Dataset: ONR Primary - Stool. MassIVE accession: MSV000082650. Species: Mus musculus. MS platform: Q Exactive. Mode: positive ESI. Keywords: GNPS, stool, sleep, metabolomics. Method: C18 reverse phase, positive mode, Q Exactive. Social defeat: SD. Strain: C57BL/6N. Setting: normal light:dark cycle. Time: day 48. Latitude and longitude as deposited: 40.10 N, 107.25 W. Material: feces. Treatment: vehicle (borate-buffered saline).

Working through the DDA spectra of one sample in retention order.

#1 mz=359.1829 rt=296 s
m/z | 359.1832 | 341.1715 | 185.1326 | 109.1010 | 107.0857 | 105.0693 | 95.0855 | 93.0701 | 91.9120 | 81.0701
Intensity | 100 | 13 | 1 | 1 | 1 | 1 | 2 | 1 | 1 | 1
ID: Ion C19H28NaO5+, likely [M+Na]+ of C19H28O5; structure open. (p = 0.92).
Annotated peaks: 359.1832 C19H28NaO5+ precursor; 341.1715 C19H26NaO4+ (H2O lost); 185.1326 C14H17+; 109.1010 C8H13+; 107.0857 C8H11+; 105.0693 C8H9+; 95.0855 C7H11+; 93.0701 C7H9+; 81.0701 C6H9+

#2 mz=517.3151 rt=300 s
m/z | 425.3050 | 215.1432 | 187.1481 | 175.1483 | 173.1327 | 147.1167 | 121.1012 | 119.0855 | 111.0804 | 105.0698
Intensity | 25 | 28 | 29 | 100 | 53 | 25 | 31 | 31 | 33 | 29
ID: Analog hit: ilexgeninA | CC1CCC2(C(=O)O)CCC3(C)C(=CCC4C5(C)CCC(O)C(C)(C(=O)O)C5CCC43C)C2C1(C)O | [M+H]+ | delta +13.9793 | +O -H2. 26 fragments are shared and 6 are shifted. Likely C30H44O7, observed as [M+H]+. Likely change: CH2 oxidized to a carbonyl. The scaffold is a hypothesis.
Annotated peaks: 215.1432 C15H19O+; 187.1481 C14H19+; 175.1483 C13H19+; 173.1327 C13H17+; 147.1167 C11H15+; 121.1012 C9H13+; 119.0855 C9H11+; 105.0698 C8H9+

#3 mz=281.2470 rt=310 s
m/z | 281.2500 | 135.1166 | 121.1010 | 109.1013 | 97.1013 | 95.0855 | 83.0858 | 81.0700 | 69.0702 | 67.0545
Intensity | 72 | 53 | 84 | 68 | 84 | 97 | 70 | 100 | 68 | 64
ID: C18H32O2, [M+H]+: FA 18:2 or an isomer (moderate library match). Compound class: fatty acid.
Annotated peaks: 281.2500 C18H33O2+ precursor; 135.1166 C10H15+; 121.1010 C9H13+; 109.1013 C8H13+; 97.1013 C7H13+; 95.0855 C7H11+; 83.0858 C6H11+; 81.0700 C6H9+; 69.0702 C5H9+; 67.0545 C5H7+

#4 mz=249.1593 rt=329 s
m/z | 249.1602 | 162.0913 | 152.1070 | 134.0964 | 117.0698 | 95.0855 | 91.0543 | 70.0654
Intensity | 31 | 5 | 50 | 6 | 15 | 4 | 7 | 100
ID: Ion C14H21N2O2+, likely [M+H]+ of C14H20N2O2; structure open. Class: Carboxylic acids and derivatives. (p = 1.00).
Possible structures for C14H20N2O2 [M+H]+ (probability): O=C(NC(CO)Cc1ccccc1)C1CCCN1: 0.38; N-(2-hydroxy-3-phenylpropyl)pyrrolidine-2-carboxamide, O=C(NCC(O)Cc1ccccc1)C1CCCN1: 0.07; something else: 0.55
Annotated peaks: 249.1602 C14H21N2O2+ precursor; 162.0913 C10H12NO+ (C4H9NO lost); 152.1070 C9H14NO+ (C5H7NO lost); 134.0964 C9H12N+; 117.0698 C9H9+; 95.0855 C7H11+; 91.0543 C7H7+; 70.0654 C4H8N+

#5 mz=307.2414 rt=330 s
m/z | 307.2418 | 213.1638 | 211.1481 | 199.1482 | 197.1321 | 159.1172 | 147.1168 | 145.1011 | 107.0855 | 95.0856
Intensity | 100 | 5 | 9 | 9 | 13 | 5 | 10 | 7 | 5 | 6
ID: Ion formula C23H31+; adduct and structure open. This ion alone may not settle the call. (p = 0.93).
Annotated peaks: 307.2418 C23H31+ precursor; 213.1638 C16H21+ (C7H10 lost); 211.1481 C16H19+ (C7H12 lost); 199.1482 C15H19+; 197.1321 C15H17+; 159.1172 C12H15+; 147.1168 C11H15+; 145.1011 C11H13+; 107.0855 C8H11+; 95.0856 C7H11+

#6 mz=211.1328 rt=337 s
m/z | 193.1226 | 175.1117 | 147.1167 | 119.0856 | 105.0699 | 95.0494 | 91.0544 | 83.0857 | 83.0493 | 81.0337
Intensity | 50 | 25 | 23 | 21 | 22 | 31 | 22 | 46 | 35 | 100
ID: Ion formula C12H19O3+; adduct and structure open. (p = 1.00).
Possible structures for C12H18O3 [M+H]+ (probability): 2-furan-octanoic acid, O=C(O)CCCCCCCc1ccco1: 0.29; something else: 0.71
Annotated peaks: 193.1226 C12H17O2+ (H2O lost); 175.1117 C12H15O+ (2 H2O lost); 147.1167 C11H15+ (CH2O2 + H2O lost); 119.0856 C9H11+ (C3H8O3 lost); 105.0699 C8H9+; 95.0494 C6H7O+; 91.0544 C7H7+; 83.0857 C6H11+; 83.0493 C5H7O+; 81.0337 C5H5O+

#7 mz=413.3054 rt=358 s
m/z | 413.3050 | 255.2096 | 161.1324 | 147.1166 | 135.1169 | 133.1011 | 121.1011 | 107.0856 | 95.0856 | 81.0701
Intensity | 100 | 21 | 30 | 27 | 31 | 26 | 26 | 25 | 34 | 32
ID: Level 3: related to the [M+H-2H2O]+ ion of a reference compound, CC(CCC(O)C(C)C(=O)O)C1CCC2C3C(O)CC4CC(O)CCC4(C)C3CCC12C, with -H2 (-2.0157 Da). (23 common, 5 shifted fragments) That gives C27H41O3+. Treat the relationship as a lead only.
Annotated peaks: 413.3050 C27H41O3+ precursor; 161.1324 C12H17+; 147.1166 C11H15+; 135.1169 C10H15+; 133.1011 C10H13+; 121.1011 C9H13+; 107.0856 C8H11+; 95.0856 C7H11+

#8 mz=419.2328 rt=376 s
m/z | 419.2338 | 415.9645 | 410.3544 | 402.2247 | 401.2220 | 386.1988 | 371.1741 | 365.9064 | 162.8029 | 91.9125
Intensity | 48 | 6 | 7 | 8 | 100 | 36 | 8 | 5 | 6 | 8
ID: Ion formula C26H31N2O3+; adduct and structure open. (p = 0.95).
Annotated peaks: 419.2338 C26H31N2O3+ precursor; 401.2220 C26H29N2O2+ (H2O lost); 386.1988 C25H26N2O2+•; 371.1741 C24H23N2O2+ (C2H8O lost)

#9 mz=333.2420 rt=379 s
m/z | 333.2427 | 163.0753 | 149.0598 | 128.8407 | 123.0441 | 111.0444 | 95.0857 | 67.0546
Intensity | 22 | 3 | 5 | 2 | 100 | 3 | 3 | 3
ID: Ion formula C21H33O3+; adduct and structure open. (p = 0.99).
Annotated peaks: 333.2427 C21H33O3+ precursor; 149.0598 C9H9O2+; 123.0441 C7H7O2+

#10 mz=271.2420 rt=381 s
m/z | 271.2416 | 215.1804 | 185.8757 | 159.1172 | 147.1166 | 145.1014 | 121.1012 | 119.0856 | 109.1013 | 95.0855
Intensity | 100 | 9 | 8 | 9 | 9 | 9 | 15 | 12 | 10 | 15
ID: Ion formula C20H31+; adduct and structure open. (p = 0.97).
Annotated peaks: 271.2416 C20H31+ precursor; 215.1804 C16H23+ (C4H8 lost); 159.1172 C12H15+; 147.1166 C11H15+; 145.1014 C11H13+; 121.1012 C9H13+; 119.0856 C9H11+; 109.1013 C8H13+; 95.0855 C7H11+

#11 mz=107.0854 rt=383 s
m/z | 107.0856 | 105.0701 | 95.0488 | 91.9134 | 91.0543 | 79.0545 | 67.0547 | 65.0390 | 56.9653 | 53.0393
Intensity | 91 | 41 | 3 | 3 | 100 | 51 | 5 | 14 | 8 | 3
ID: Ion formula C8H11+; adduct and structure open. (p = 1.00).
Annotated peaks: 107.0856 C8H11+ precursor; 91.0543 C7H7+ (CH4 lost); 79.0545 C6H7+ (C2H4 lost); 67.0547 C5H7+ (C3H4 lost); 65.0390 C5H5+ (C3H6 lost)

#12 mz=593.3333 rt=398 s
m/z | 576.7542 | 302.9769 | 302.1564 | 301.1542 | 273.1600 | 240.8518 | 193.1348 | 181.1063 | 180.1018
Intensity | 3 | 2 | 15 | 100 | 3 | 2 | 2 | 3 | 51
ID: Ion formula C33H45N4O6+; adduct and structure open. Class: Tetrapyrroles and derivatives. (p = 1.00).
Annotated peaks: 301.1542 C17H21N2O3+; 180.1018 C10H14NO2+

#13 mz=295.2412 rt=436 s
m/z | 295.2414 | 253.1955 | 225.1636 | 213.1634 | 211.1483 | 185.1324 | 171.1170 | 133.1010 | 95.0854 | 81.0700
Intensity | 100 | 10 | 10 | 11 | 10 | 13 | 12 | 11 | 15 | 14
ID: Ion formula C22H31+; adduct and structure open. (p = 0.92).
Annotated peaks: 295.2414 C22H31+ precursor; 253.1955 C19H25+ (C3H6 lost); 225.1636 C17H21+ (C5H10 lost); 213.1634 C16H21+ (C6H10 lost); 211.1483 C16H19+ (C6H12 lost); 185.1324 C14H17+; 171.1170 C13H15+; 133.1010 C10H13+; 95.0854 C7H11+; 81.0700 C6H9+

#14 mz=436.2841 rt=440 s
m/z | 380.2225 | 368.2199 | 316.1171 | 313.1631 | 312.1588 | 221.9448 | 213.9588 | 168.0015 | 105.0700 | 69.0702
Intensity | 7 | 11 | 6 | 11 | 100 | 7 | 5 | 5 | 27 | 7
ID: Ion C28H38NO3+, likely [M+H]+ of C28H37NO3; structure open. (p = 0.95).
Annotated peaks: 380.2225 C24H30NO3+ (C4H8 lost); 312.1588 C19H22NO3+; 105.0700 C8H9+; 69.0702 C5H9+

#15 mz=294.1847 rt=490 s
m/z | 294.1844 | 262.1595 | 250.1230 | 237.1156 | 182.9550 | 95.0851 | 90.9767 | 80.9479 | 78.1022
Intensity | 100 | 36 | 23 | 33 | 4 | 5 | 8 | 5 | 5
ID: Best ion formula, uncertain: C20H24NO+. (p = 0.87).
Annotated peaks: 294.1844 C20H24NO+ precursor; 262.1595 C19H20N+ (CH4O lost); 250.1230 C17H16NO+ (C3H8 lost); 237.1156 C16H15NO+•; 95.0851 C7H11+
